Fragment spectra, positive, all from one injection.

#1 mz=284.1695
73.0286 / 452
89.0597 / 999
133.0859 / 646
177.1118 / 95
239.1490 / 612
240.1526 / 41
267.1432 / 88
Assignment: Ion formula C11H26NO7+; adduct and structure open. Likely class: Carboxylic acids and derivatives. Observed at 0.1 min.
Peak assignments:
73.0286: C3H5O2+
89.0597: C4H9O2+ (loss of C7H17NO5)
133.0859: C6H13O3+ (loss of C5H13NO4)
177.1118: C8H17O4+ (loss of C3H9NO3)
239.1490: C10H23O6+ (loss of CH3NO)
267.1432: C11H23O7+ (loss of NH3)

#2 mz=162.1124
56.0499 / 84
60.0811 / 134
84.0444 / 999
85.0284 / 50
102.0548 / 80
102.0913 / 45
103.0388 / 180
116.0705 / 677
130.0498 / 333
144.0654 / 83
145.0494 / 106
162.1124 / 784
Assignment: Ion formula C7H16NO3+; adduct and structure open. Likely class: Organonitrogen compounds. Observed at 0.3 min.
Peak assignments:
56.0499: C3H6N+ (loss of C4H10O3)
60.0811: C3H10N+ (loss of C4H6O3)
84.0444: C4H6NO+ (loss of C3H10O2)
85.0284: C4H5O2+ (loss of C3H11NO)
102.0548: C4H8NO2+ (loss of C3H8O)
102.0913: C5H12NO+ (loss of C2H4O2)
103.0388: C4H7O3+ (loss of C3H9N)
116.0705: C5H10NO2+ (loss of C2H6O)
162.1124: C7H16NO3+ precursor

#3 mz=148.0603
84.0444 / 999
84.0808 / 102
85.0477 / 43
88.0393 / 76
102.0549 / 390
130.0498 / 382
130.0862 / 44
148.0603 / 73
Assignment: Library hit: glutamic acid; C5H9NO4; [M+H]+; NC(CCC(=O)O)C(=O)O. (Organic acids and derivatives / Carboxylic acids and derivatives). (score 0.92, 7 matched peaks). Observed at 0.3 min.
Peak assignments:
84.0444: C4H6NO+ (loss of CH2O2 + H2O)
102.0549: C4H8NO2+ (loss of CH2O2)
130.0498: C5H8NO3+ (loss of H2O)
148.0603: C5H10NO4+ precursor

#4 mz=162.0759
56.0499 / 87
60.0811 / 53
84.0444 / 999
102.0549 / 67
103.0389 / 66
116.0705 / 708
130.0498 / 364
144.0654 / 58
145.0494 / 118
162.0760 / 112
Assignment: C6H11NO4, seen as [M+H]+. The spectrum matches Glutamic acid gamma methyl ester, COC(=O)CCC(N)C(=O)O (MSI level 2). No standard was run, so an isomer is possible. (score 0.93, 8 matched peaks). Observed at 0.3 min.
Peak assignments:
56.0499: C3H6N+ (loss of C3H6O4)
84.0444: C4H6NO+ (loss of C2H6O3)
102.0549: C4H8NO2+ (piece *CCC(N)C(=O)O)
103.0389: C4H7O3+ (loss of C2H5NO)
116.0705: C5H10NO2+ (loss of CH2O2)
130.0498: C5H8NO3+ (loss of CH4O)
144.0654: C6H10NO3+ (loss of H2O)
145.0494: C6H9O4+ (loss of NH3)
162.0760: C6H12NO4+ precursor

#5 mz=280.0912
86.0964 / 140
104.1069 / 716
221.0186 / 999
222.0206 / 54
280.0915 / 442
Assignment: Glycero-3-phosphocholine, C[N+](C)(C)CCOP(=O)([O-])OCC(O)CO; C8H20NO6P, [M+Na]+. No standard was run. Likely class: Glycerophospholipids. Observed at 0.3 min.
Peak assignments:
86.0964: C5H12N+ (loss of C3H8NaO6P)
104.1069: C5H14NO+ choline
221.0186: C5H11NaO6P+ (piece *CCOP(=O)([O-])OCC(O)CO)
280.0915: C8H20NNaO6P+ precursor
Candidates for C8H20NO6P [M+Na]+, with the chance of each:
Glycero-3-phosphocholine, C[N+](C)(C)CCOP(=O)([O-])OCC(O)CO 0.98
something else 0.02

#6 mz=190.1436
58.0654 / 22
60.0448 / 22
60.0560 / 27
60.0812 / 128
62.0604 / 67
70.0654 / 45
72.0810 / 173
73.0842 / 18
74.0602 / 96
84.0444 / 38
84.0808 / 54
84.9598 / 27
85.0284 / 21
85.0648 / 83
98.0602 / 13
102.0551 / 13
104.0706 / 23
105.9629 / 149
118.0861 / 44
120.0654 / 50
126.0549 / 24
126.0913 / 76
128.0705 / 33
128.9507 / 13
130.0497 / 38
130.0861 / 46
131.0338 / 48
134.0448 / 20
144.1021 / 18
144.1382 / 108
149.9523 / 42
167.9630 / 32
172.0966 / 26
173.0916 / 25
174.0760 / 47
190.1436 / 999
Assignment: Ion formula C9H20NO3+; adduct and structure open. Observed at 0.3 min.
Peak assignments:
58.0654: C3H8N+ (loss of C6H12O3)
60.0448: C2H6NO+ (loss of C7H14O2)
60.0812: C3H10N+ (loss of C6H10O3)
62.0604: C2H8NO+ (loss of C7H12O2)
70.0654: C4H8N+ (loss of C5H12O3)
72.0810: C4H10N+ (loss of C5H10O3)
74.0602: C3H8NO+ (loss of C6H12O2)
84.0444: C4H6NO+ (loss of C5H14O2)
84.0808: C5H10N+ (loss of C4H10O3)
85.0284: C4H5O2+ (loss of C5H15NO)
85.0648: C5H9O+ (loss of C4H11NO2)
98.0602: C5H8NO+ (loss of C4H12O2)
102.0551: C4H8NO2+ (loss of C5H12O)
104.0706: C4H10NO2+ (loss of C5H10O)
118.0861: C5H12NO2+ (loss of C4H8O)
120.0654: C4H10NO3+ (loss of C5H10)
126.0913: C7H12NO+ (loss of C2H8O2)
128.0705: C6H10NO2+ (loss of C3H10O)
130.0861: C6H12NO2+ (loss of C3H8O)
144.1021: C7H14NO2+ (loss of C2H6O)
144.1382: C8H18NO+ (loss of CH2O2)
190.1436: C9H20NO3+ precursor

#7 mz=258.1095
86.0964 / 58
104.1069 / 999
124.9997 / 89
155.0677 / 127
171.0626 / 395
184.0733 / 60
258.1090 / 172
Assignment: Ion formula C8H21NO6P+; adduct and structure open. Likely class: Glycerophospholipids. Observed at 0.3 min.
Peak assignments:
86.0964: C5H12N+ (loss of C3H9O6P)
104.1069: C5H14NO+ (loss of C3H7O5P)
124.9997: C2H6O4P+ (loss of C6H15NO2)
184.0733: C5H15NO4P+ (loss of C3H6O2)
258.1090: C8H21NO6P+ precursor

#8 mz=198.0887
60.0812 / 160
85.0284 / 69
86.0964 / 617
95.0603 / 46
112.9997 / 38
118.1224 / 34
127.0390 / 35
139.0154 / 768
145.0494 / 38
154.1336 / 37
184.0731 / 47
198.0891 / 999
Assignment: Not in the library, but it fragments like Phosphocholine (C[N+](C)(C)CCOP(=O)([O-])O) offset by +14.0157 = +CH2. That gives C6H16NO4P ([M+H]+). The scaffold is a hypothesis. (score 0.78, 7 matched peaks). Observed at 0.3 min.
Peak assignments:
60.0812: C3H10N+ (loss of C3H7O4P)
86.0964: C5H12N+ (loss of CH5O4P)
112.9997: CH6O4P+ (loss of C5H11N)
118.1224: C6H16NO+ (loss of HPO3)
139.0154: C3H8O4P+ (loss of C3H9N)
198.0891: C6H17NO4P+ precursor

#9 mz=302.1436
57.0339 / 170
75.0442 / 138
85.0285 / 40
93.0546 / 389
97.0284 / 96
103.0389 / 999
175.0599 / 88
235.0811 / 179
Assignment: Ion C10H24NO9+, likely [M+NH4]+ of C10H20O9; structure open. Observed at 0.3 min.
Peak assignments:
57.0339: C3H5O+
75.0442: C3H7O2+
85.0285: C4H5O2+
93.0546: C3H9O3+
97.0284: C5H5O2+
103.0389: C4H7O3+ (loss of C6H17NO6)
175.0599: C7H11O5+ (loss of C3H13NO4)
235.0811: C9H15O7+ (loss of CH9NO2)

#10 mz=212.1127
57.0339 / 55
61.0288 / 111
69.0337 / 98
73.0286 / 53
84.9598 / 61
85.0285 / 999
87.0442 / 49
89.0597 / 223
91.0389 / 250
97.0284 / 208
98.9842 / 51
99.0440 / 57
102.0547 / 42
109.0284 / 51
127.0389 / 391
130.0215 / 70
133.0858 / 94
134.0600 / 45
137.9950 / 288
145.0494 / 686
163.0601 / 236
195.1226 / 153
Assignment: Ion C7H18NO6+, likely [M+NH4]+ of C7H14O6; structure open. Likely class: Organooxygen compounds. Observed at 0.3 min.
Peak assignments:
57.0339: C3H5O+ (loss of C4H13NO5)
61.0288: C2H5O2+ (loss of C5H13NO4)
69.0337: C4H5O+ (loss of C3H13NO5)
73.0286: C3H5O2+ (loss of C4H13NO4)
85.0285: C4H5O2+ (loss of C3H13NO4)
87.0442: C4H7O2+ (loss of C3H11NO4)
89.0597: C4H9O2+ (loss of C3H9NO4)
91.0389: C3H7O3+ (loss of C4H11NO3)
97.0284: C5H5O2+ (loss of C2H13NO4)
99.0440: C5H7O2+ (loss of C2H11NO4)
109.0284: C6H5O2+ (loss of CH13NO4)
127.0389: C6H7O3+ (loss of CH11NO3)
133.0858: C6H13O3+ (loss of CH5NO3)
145.0494: C6H9O4+ (loss of CH9NO2)
163.0601: C6H11O5+ (loss of CH7NO)
Candidates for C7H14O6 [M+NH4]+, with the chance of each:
Methyl beta-galactoside, COC1OC(CO)C(O)C(O)C1O 0.48
1-(5-hydroxy-4-methoxy-1,3-dioxan-2-yl)ethane-1,2-diol, COC1OC(C(O)CO)OCC1O 0.11
something else 0.41

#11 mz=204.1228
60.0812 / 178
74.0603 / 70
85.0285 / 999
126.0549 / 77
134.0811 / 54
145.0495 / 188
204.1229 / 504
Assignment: Ion formula C9H18NO4+; adduct and structure open. Likely class: Carboxylic acids and derivatives. Observed at 0.3 min.
Peak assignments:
60.0812: C3H10N+ (loss of C6H8O4)
74.0603: C3H8NO+ (loss of C6H10O3)
85.0285: C4H5O2+ (loss of C5H13NO2)
126.0549: C6H8NO2+ (loss of C3H10O2)
134.0811: C5H12NO3+ (loss of C4H6O)
145.0495: C6H9O4+ (loss of C3H9N)
204.1229: C9H18NO4+ precursor

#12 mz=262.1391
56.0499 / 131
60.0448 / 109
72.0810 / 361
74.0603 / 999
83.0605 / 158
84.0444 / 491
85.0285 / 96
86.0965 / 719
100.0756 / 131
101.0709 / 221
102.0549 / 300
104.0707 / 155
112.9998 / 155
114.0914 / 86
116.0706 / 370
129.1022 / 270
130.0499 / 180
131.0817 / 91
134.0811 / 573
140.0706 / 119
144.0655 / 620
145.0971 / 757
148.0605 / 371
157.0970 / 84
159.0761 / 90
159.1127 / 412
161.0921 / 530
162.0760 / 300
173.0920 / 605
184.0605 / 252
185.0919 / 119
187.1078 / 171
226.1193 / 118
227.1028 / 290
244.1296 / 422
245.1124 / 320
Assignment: Ion C10H20N3O5+, likely [M+H]+ of C10H19N3O5; structure open. Observed at 0.4 min.
Peak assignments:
56.0499: C3H6N+
60.0448: C2H6NO+
72.0810: C4H10N+ (loss of C6H10N2O5)
74.0603: C3H8NO+ (loss of C7H12N2O4)
83.0605: C4H7N2+ (loss of C6H13NO5)
84.0444: C4H6NO+ (loss of C6H14N2O4)
85.0285: C4H5O2+ (loss of C6H15N3O3)
86.0965: C5H12N+ (loss of C5H8N2O5)
100.0756: C5H10NO+ (loss of C5H10N2O4)
101.0709: C4H9N2O+ (loss of C6H11NO4)
102.0549: C4H8NO2+ (loss of C6H12N2O3)
104.0707: C4H10NO2+ (loss of C6H10N2O3)
114.0914: C6H12NO+ (loss of C4H8N2O4)
116.0706: C5H10NO2+ (loss of C5H10N2O3)
129.1022: C6H13N2O+ (loss of C4H7NO4)
130.0499: C5H8NO3+ (loss of C5H12N2O2)
131.0817: C5H11N2O2+ (loss of C5H9NO3)
134.0811: C5H12NO3+ (loss of C5H8N2O2)
140.0706: C7H10NO2+ (loss of C3H10N2O3)
144.0655: C6H10NO3+ (loss of C4H10N2O2)
145.0971: C6H13N2O2+ (loss of C4H7NO3)
148.0605: C5H10NO4+ (loss of C5H10N2O)
157.0970: C7H13N2O2+ (loss of C3H7NO3)
159.0761: C6H11N2O3+ (loss of C4H9NO2)
159.1127: C7H15N2O2+ (loss of C3H5NO3)
161.0921: C6H13N2O3+ (loss of C4H7NO2)
162.0760: C6H12NO4+ (loss of C4H8N2O)
173.0920: C7H13N2O3+ (loss of C3H7NO2)
184.0605: C8H10NO4+ (loss of C2H10N2O)
185.0919: C8H13N2O3+ (loss of C2H7NO2)
187.1078: C8H15N2O3+ (loss of C2H5NO2)
226.1193: C10H16N3O3+ (loss of 2 H2O)
227.1028: C10H15N2O4+ (loss of H2O + NH3)
244.1296: C10H18N3O4+ (loss of H2O)
245.1124: C10H17N2O5+ (loss of NH3)

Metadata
Source given for the study: environmental samples
MS platform: Q Exactive
Preparation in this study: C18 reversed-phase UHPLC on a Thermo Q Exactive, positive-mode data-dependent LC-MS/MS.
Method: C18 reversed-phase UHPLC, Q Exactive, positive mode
Data set: EMP 500 Metabolomics
Tags: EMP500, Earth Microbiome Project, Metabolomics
